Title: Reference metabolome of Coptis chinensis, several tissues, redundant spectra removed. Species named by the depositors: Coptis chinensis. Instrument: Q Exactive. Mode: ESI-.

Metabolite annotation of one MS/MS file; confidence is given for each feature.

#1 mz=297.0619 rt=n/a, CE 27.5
Very strong: 135.0300 [C4H7O5-] | Strong: 75.0087 [C2H3O3-] | Medium: 179.0352 [C9H7O4-]; 161.0247 [C9H5O3-] | Weak: 89.0242 [C3H5O3-]; 297.0599 [C13H13O8- precursor]; 59.0137 [C2H3O2-]; 117.0196; 261.0607; 71.0138 [C3H3O2-]
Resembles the [M-H]- spectrum of 2-[(E)-3-(3,4-dihydroxyphenyl)prop-2-enoyl]oxy-3,4-dihydroxy-2-methylbutanoic acid (CC(OC(=O)C=Cc1ccc(O)c(O)c1)(C(=O)O)C(O)CO, m/z 311.0772); the precursor differs by -CH2. (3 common, 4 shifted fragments) Formula C13H14O8, [M-H]-. Suggests one CH2 fewer (demethylated form or lower homolog). The scaffold is a hypothesis.

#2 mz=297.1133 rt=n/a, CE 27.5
Very strong: 297.1134 [C18H17O4- precursor]; 178.0271 [C9H6O4-•] | Strong: 150.0322 [C8H6O3-•] | Medium: 282.0890 [C17H14O4-•]; 193.0504 [C10H9O4-]; 255.1034 [C16H15O3-]; 240.0790 [C15H12O3-•]; 149.0608 [C9H9O2-] | Weak: 254.0953; 281.0815 [C17H13O4-]; 212.0842; 119.0501 [C8H7O-]; 125.0605 [C7H9O2-]; 122.0374; 210.0172; 79.0189
Ion C18H17O4-, likely [M-H]- of C18H18O4; structure open.
Chance of each structure for C18H18O4 [M-H]-: 0.07 7-hydroxy-5-methoxy-6,8-dimethyl flavanone, COc1c(C)c(O)c(C)c2c1C(=O)CC(c1ccccc1)O2 | 0.04 5-hydroxy-7-methoxy-6,8-dimethylflavanone, COc1c(C)c(O)c2c(c1C)OC(c1ccccc1)CC2=O | 0.89 something else

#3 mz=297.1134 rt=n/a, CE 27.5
Very strong: 297.1134 [C18H17O4- precursor]; 178.0272 [C9H6O4-•]; 150.0322 [C8H6O3-•] | Medium: 282.0902 [C17H14O4-•]; 254.0961 [C16H14O3-•]; 210.0171 | Weak: 122.0373; 191.0354; 193.0518; 163.0396; 281.0818
Ion C18H17O4-, likely [M-H]- of C18H18O4; structure open.
Chance of each structure for C18H18O4 [M-H]-: 0.07 7-hydroxy-5-methoxy-6,8-dimethyl flavanone, COc1c(C)c(O)c(C)c2c1C(=O)CC(c1ccccc1)O2 | 0.04 5-hydroxy-7-methoxy-6,8-dimethylflavanone, COc1c(C)c(O)c2c(c1C)OC(c1ccccc1)CC2=O | 0.89 something else

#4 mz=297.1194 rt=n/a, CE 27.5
Very strong: 297.1192 [C11H21O9- precursor]; 59.0138 [C2H3O2-]; 89.0244 [C3H5O3-] | Strong: 101.0244 [C4H5O3-]; 71.0138 [C3H3O2-]; 135.0665 [C5H11O4-]; 119.0350 [C4H7O4-]; 113.0245 [C5H5O3-] | Medium: 179.0563 [C6H11O6-]; 161.0457 [C6H9O5-]; 85.0296 [C4H5O2-]; 73.0293 [C3H5O2-] | Weak: 131.0349; 143.0351; 95.0138; 55.0190
The ion is C11H21O9-.

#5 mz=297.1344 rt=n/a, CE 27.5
Very strong: 75.0086 [C2H3O3-]; 297.1345 [C15H21O6- precursor] | Medium: 221.1182 [C13H17O3-]; 72.9931 [C2HO3-] | Weak: 135.0450 [C8H7O2-]; 206.0946; 179.1070
Ion C15H21O6-, likely [M-H]- of C15H22O6; structure open.

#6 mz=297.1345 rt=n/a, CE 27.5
Very strong: 75.0087 [C2H3O3-]; 297.1343 [C15H21O6- precursor] | Medium: 221.1185 [C13H17O3-]; 72.9931 [C2HO3-] | Weak: 206.0941; 179.1072 [C11H15O2-]; 135.0450
Ion C15H21O6-, likely [M-H]- of C15H22O6; structure open.

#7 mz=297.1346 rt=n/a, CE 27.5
Very strong: 75.0087 [C2H3O3-]; 297.1344 [C15H21O6- precursor] | Medium: 221.1186 [C13H17O3-]; 72.9932 [C2HO3-] | Weak: 206.0950; 179.1077
Ion C15H21O6-, likely [M-H]- of C15H22O6; structure open.

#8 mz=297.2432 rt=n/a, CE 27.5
Very strong: 297.2435 [C18H33O3- precursor] | Medium: 279.2331 [C18H31O2-]; 79.9574 | Weak: 171.1027 [C9H15O3-]; 155.1077 [C9H15O2-]; 59.0138 [C2H3O2-]; 261.2224 [C18H29O-]; 253.2551; 96.9058; 141.9922
The ion is C18H33O3-. Class: Fatty Acyls.

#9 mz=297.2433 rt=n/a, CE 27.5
Very strong: 297.2436 [C18H33O3- precursor] | Medium: 279.2330 [C18H31O2-]; 185.1183 [C10H17O3-]; 183.1387 [C11H19O2-] | Weak: 113.0971 [C7H13O-]; 295.2285; 55.0065; 199.1351 [C11H19O3-]; 78.9533; 167.1449
The ion is C18H33O3-.

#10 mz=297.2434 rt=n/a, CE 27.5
Very strong: 297.2437 [C18H33O3- precursor] | Medium: 279.2330 [C18H31O2-] | Weak: 295.2265; 85.0659 [C5H9O-]; 109.9600; 197.1550 [C12H21O2-]
The ion is C18H33O3-. Class: Fatty Acyls.

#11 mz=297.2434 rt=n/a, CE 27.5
Very strong: 297.2437 [C18H33O3- precursor]; 253.2536 [C17H33O-] | Medium: 251.2382 [C17H31O-] | Weak: 279.2325
The ion is C18H33O3-.

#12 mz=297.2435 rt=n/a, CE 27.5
Very strong: 297.2438 [C18H33O3- precursor] | Strong: 253.2540 [C17H33O-] | Medium: 279.2328 [C18H31O2-]; 71.0500 [C4H7O-]; 251.2388 [C17H31O-] | Weak: 225.2221 [C15H29O-]; 59.0139 [C2H3O2-]; 153.1321; 155.1083 [C9H15O2-]
The ion is C18H33O3-.

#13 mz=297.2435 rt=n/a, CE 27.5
Very strong: 59.0138 [C2H3O2-]; 297.2439 [C18H33O3- precursor]
The ion is C18H33O3-.

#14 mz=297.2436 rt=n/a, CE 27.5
Very strong: 297.2437 [C18H33O3- precursor] | Medium: 279.2331 [C18H31O2-]; 171.1027 [C9H15O3-] | Weak: 127.1126 [C8H15O-]; 295.2267; 255.2934; 85.0558; 151.1636
The ion is C18H33O3-. Class: Fatty Acyls.

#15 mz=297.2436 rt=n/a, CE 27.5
Very strong: 297.2437 [C18H33O3- precursor] | Medium: 279.2331 [C18H31O2-]; 155.1078 [C9H15O2-] | Weak: 295.2275; 141.1287 [C9H17O-]; 261.2231 [C18H29O-]; 106.8746; 147.9329; 53.9429
The ion is C18H33O3-. Class: Fatty Acyls.

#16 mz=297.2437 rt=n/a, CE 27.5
Very strong: 297.2436 [C18H33O3- precursor] | Medium: 279.2328 [C18H31O2-] | Weak: 155.1077 [C9H15O2-]; 171.1030 [C9H15O3-]; 127.1132 [C8H15O-]; 167.1437 [C11H19O-]; 59.0138 [C2H3O2-]; 141.1292 [C9H17O-]; 269.2489 [C17H33O2-]; 241.8646; 280.9766; 90.0935
The ion is C18H33O3-.

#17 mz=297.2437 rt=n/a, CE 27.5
Very strong: 297.2437 [C18H33O3- precursor] | Strong: 279.2330 [C18H31O2-] | Medium: 157.0868 [C8H13O3-]; 169.1237 [C10H17O2-] | Weak: 261.2221; 295.2262; 186.0829
The ion is C18H33O3-.

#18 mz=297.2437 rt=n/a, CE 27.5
Very strong: 297.2438 [C18H33O3- precursor] | Medium: 279.2337 [C18H31O2-] | Weak: 171.1029 [C9H15O3-]; 253.2542 [C17H33O-]; 139.1128 [C9H15O-]; 155.1070 [C9H15O2-]; 127.1130 [C8H15O-]; 155.1438 [C10H19O-]; 290.1598
The ion is C18H33O3-. Class: Fatty Acyls.

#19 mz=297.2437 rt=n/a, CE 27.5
Very strong: 297.2438 [C18H33O3- precursor] | Medium: 279.2333 [C18H31O2-]; 171.1030 [C9H15O3-] | Weak: 155.1077 [C9H15O2-]; 90.0463; 178.1135; 176.0658; 219.0569; 277.2501
The ion is C18H33O3-. Class: Fatty Acyls.

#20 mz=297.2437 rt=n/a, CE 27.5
Very strong: 297.2438 [C18H33O3- precursor] | Medium: 279.2332 [C18H31O2-]; 171.1029 [C9H15O3-] | Weak: 155.1078 [C9H15O2-]; 127.1130 [C8H15O-]; 134.0834; 257.1542; 141.1285; 248.1288; 272.1773
The ion is C18H33O3-.
